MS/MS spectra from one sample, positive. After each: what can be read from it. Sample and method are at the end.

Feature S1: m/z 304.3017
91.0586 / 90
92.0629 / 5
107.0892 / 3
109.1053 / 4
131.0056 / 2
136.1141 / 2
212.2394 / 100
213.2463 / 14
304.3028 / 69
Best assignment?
Benzododecinium, CCCCCCCCCCCC[N+](C)(C)Cc1ccccc1 or a close isomer (C21H38N, [M]+). Class: Benzene and substituted derivatives. Estimated probability 0.96. tR 6.4 min.
Candidates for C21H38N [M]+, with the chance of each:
0.96 Benzododecinium, CCCCCCCCCCCC[N+](C)(C)Cc1ccccc1
0.04 none of these

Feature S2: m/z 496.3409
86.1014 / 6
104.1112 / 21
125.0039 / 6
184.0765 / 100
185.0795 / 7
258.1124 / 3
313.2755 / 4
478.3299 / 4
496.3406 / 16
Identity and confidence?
Ion formula C24H51NO7P+; adduct and structure open. Class: Glycerophospholipids. Estimated probability 0.99. tR 6.5 min.

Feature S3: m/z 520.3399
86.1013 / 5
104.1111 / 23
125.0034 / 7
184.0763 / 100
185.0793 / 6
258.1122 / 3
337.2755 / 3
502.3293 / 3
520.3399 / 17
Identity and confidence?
C26H50NO7P, seen as [M+H]+: LPC 18:2. Double-bond position and branching are not determined. (lysophosphatidylcholine). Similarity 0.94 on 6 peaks. tR 6.4 min.

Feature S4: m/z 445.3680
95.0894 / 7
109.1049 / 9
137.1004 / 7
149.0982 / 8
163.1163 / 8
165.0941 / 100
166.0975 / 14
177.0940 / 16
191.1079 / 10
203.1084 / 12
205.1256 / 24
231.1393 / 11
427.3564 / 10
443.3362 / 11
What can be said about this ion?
Fragment formulas: 231.1393 C15H19O2+, 205.1256 C13H17O2+, 203.1084 C13H15O2+, 191.1079 C12H15O2+, 177.0940 C11H13O2+, 165.0941 C10H13O2+. Ion formula C29H49O3+; adduct and structure open. Class: Prenol lipids. Estimated probability 1.00. tR 8.4 min.
Candidates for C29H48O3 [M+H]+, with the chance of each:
0.07 Cc1c(C)c2c(c(C)c1O)CC(=O)C(C)(CCCC(C)CCCC(C)CCCC(C)C)O2
0.05 Cc1c(C)c2c(c(C)c1O)CCC(C)(CCCC(C)CCCC(C)CCCC(C)C=O)O2 (in silico)
0.88 none of these

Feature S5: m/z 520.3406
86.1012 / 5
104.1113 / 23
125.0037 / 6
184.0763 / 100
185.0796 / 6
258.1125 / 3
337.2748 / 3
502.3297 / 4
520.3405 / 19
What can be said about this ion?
C26H50NO7P, seen as [M+H]+: LPC 18:2. Double-bond position and branching are not determined. (lysophosphatidylcholine). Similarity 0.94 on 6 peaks. tR 6.4 min.

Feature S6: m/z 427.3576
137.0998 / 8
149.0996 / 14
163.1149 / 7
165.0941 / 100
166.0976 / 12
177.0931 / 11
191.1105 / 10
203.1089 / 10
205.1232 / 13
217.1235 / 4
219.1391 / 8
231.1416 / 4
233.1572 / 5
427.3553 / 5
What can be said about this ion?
Main product ions: 205.1232 C13H17O2+, 203.1089 C13H15O2+, 177.0931 C11H13O2+, 165.0941 C10H13O2+. Ion formula C29H47O2+; adduct and structure open. Class: Prenol lipids. Estimated probability 0.94. tR 8.3 min.
Candidates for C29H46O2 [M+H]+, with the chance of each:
0.48 CC(C)=CCCC(C)=CCCC(C)CCCC1(C)CCc2c(C)c(O)c(C)c(C)c2O1
0.52 none of these

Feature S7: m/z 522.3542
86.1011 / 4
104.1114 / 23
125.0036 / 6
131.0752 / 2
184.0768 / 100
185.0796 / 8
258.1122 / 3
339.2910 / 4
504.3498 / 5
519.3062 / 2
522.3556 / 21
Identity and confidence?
Fragments: 504.3498 C26H51NO6P+, 339.2910 C21H39O3+. Ion formula C26H53NO7P+; adduct and structure open. Class: Glycerophospholipids. Estimated probability 1.00. tR 6.7 min.

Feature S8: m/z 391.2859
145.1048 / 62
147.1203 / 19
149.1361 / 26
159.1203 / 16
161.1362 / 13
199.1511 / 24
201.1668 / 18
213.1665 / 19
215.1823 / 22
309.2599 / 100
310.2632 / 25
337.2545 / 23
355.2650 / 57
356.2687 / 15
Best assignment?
Fragments: 355.2650 C24H35O2+, 337.2545 C24H33O+, 309.2599 C23H33+, 199.1511 C15H19+. [M+H]+, C24H38O4, C1(O)CCC2(C)C(CCC3C2CC(=O)C2(C)C(C(C)CCC(=O)O)CCC32)C1, 12-Ketolithocholic acid [level 2] Isomers are not excluded. Class: Lipids and lipid-like molecules > Steroids and steroid derivatives. tR 5.9 min.

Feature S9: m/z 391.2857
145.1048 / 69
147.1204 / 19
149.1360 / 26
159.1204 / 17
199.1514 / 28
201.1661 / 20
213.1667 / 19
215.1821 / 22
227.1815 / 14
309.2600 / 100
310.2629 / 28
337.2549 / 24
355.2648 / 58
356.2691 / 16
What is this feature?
Fragments: 355.2648 C24H35O2+, 337.2549 C24H33O+, 309.2600 C23H33+, 215.1821 C16H23+, 201.1661 C15H21+, 199.1514 C15H19+. 12-Ketolithocholic acid, C24H38O4, [M+H]+, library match (level 2). SMILES C(=O)(O)CCC(C)C1CCC2C3CCC4CC(O)CCC4(C)C3CC(=O)C12C No standard was run, so an isomer is possible. Class: Lipids and lipid-like molecules / Steroids and steroid derivatives. tR 5.9 min.

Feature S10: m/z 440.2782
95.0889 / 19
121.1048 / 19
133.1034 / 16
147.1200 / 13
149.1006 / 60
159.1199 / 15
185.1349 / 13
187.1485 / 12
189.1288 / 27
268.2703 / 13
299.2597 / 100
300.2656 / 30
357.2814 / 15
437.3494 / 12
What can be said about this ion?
Assigned ions: 299.2597 C18H35O3+, 189.1288 C13H17O+, 187.1485 C14H19+, 185.1349 C14H17+, 133.1034 C10H13+. Lipid: LPE 15:0 (C20H42NO7P, [M+H]+). tR 6.3 min.

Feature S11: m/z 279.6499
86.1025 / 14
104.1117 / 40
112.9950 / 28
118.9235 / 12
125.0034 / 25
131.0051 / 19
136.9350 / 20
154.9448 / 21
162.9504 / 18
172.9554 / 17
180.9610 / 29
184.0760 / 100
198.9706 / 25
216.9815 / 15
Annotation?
Unknown. tR 6.4 min.

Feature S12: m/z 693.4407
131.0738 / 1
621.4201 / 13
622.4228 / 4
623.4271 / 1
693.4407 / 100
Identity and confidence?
C33H66NaO13+; most likely C33H66O13 as [M+Na]+. No structure assigned. Another ion of the same compound would help confirm this. Estimated probability 0.90. tR 6.1 min.

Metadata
Sample origin: Mus musculus
Acquired on: impact
Sample metadata: infection phase: post; time: day 49 post-infection; treatment: Trypanosoma cruzi infection (CL+Luc); method: LC-MS C18 positive ESI, maXis Impact; health: Chagas disease (infected); latitude and longitude as deposited: 32.84 N, 117.26 W; extract: 50% methanol; material: feces
Repository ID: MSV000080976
